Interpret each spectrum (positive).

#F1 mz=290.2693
56.0501=5% (C3H6N+)
57.0704=3% (C4H9+)
58.0657=5% (C3H8N+)
71.0858=2% (C5H11+)
74.0605=6% (C3H8NO+)
86.0603=2% (C4H8NO+)
88.0759=6% (C4H10NO+)
90.9768=2%
95.0855=1%
97.0650=2% (C6H9O+ (loss of C10H27NO2))
104.0706=1%
118.0864=3% (C5H12NO2+ (loss of C11H24O))
121.1013=2% (C9H13+ (loss of C7H23NO3))
122.0814=9% (C4H12NO3+ (loss of C12H24))
242.2482=33% (C15H32NO+ (loss of CH4O2))
243.2518=5%
272.2588=1%
290.2694=100% (C16H36NO3+ precursor)
What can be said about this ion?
Ion formula C16H36NO3+; adduct and structure open. Class: Organonitrogen compounds. Estimated probability 0.99. It comes off at 4.2 min.

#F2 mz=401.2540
67.0547=13% (C5H7+)
81.0701=23% (C6H9+)
83.0494=9% (C5H7O+)
93.0700=24% (C7H9+)
97.1013=12% (C7H13+)
102.1279=18%
107.0857=28% (C8H11+)
111.0806=26% (C7H11O+)
121.1014=23% (C9H13+)
125.0600=26% (C7H9O2+)
125.0964=75% (C8H13O+)
135.1170=11% (C10H15+)
143.0706=50% (C7H11O3+)
167.1069=42% (C10H15O2+)
181.1226=100% (C11H17O2+)
182.1259=11%
185.1175=27% (C10H17O3+)
199.1331=47% (C11H19O3+)
What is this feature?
Likely formula C21H36O7 ([M+H]+, ion C21H37O7+). Class: Carboxylic acids and derivatives. Estimated probability 0.99. It comes off at 4.2 min.
Possible structures for C21H36O7 [M+H]+ (probability): Bonactin, CCC(O)CC1CCC(C(C)C(=O)OC(C)CC2CCC(C(C)C(=O)O)O2)O1 0.47 | Feigrisolide C, CCC(O)CC1CCC(O)C(C)C(=O)OC(C)CC2CCC(O2)C(C)C(=O)O1 0.16 | homononactyl nonactate, CCC(CC1CCC(C(C)C(=O)O)O1)OC(=O)C(C)C1CCC(CC(C)O)O1 0.11 | other 0.26

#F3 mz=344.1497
90.9768=2%
105.0337=16% (C7H5O+)
106.0370=3%
163.0756=20% (C10H11O2+ (loss of C9H11NO3))
164.0788=3%
268.0971=66% (C16H14NO3+ (loss of C3H8O2))
269.1005=5%
286.1078=27% (C16H16NO4+ (loss of C3H6O))
287.1112=2%
298.1078=100% (C17H16NO4+ (loss of C2H6O))
299.1111=22%
300.1242=8% (C17H18NO4+ (loss of C2H4O))
316.1184=40% (C17H18NO5+ (loss of C2H4))
317.1217=8%
Best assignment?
Likely formula C19H21NO5 ([M+H]+, ion C19H22NO5+). Estimated probability 0.83. It comes off at 4.1 min.

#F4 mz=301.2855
90.9769=7%
95.0857=5% (C7H11+)
97.0650=4% (C6H9O+)
99.0442=8% (C5H7O2+)
109.1014=3%
121.1014=4% (C9H13+ (loss of C8H24N2O2))
123.0811=2%
123.1168=2%
157.0864=4%
163.0757=2%
240.2326=100% (C15H30NO+ (loss of C2H7NO))
241.2359=19%
246.2951=2%
268.0966=4%
269.1009=38%
270.1034=4%
287.1111=20%
301.2854=14% (C17H37N2O2+ precursor)
What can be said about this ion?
Likely formula C17H36N2O2 ([M+H]+, ion C17H37N2O2+). Estimated probability 0.91. It comes off at 4.1 min.
Possible structures (probability): lauramidopropyl dimethylamine oxide, CCCCCCCCCCCC(=O)NCCC[N+](C)(C)[O-] as [M+H]+ 0.29 | 3-(dodecanoylamino)propyl-hydroxy-dimethylazanium, CCCCCCCCCCCC(=O)NCCC[N+](C)(C)O as [M]+ 0.05 | N-[3-(2-hydroxyethylamino)propyl]dodecanamide, CCCCCCCCCCCC(=O)NCCCNCCO as [M+H]+ 0.04 | N-[2-(2-hydroxyethylamino)ethyl]tridecanamide, CCCCCCCCCCCCC(=O)NCCNCCO as [M+H]+ 0.04 | N-[3-(2-aminoethoxy)propyl]dodecanamide, CCCCCCCCCCCC(=O)NCCCOCCN as [M+H]+ 0.03 | other 0.55

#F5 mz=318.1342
90.8685=5%
90.9768=5%
120.9871=9%
123.0805=6% (C8H11O+ (loss of C9H9NO4))
127.8273=5%
205.8794=6%
240.0658=28% (C14H10NO3+ (loss of C3H10O2))
258.0764=69% (C14H12NO4+ (loss of C3H8O))
259.0797=14%
272.0921=100% (C15H14NO4+ (loss of C2H6O))
273.0957=21%
290.1027=86% (C15H16NO5+ (loss of C2H4))
290.2646=6%
291.1061=14%
What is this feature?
Likely formula C17H19NO5 ([M+H]+, ion C17H20NO5+). Estimated probability 0.96. It comes off at 4.0 min.

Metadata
Acquired on: Q Exactive
Sample: method: C18 positive mode DDA Q Exactive; run type: pooled QC
Dataset: Maternal Infant Mouse Antibiotics
Keywords: antibiotics, milk
Accession: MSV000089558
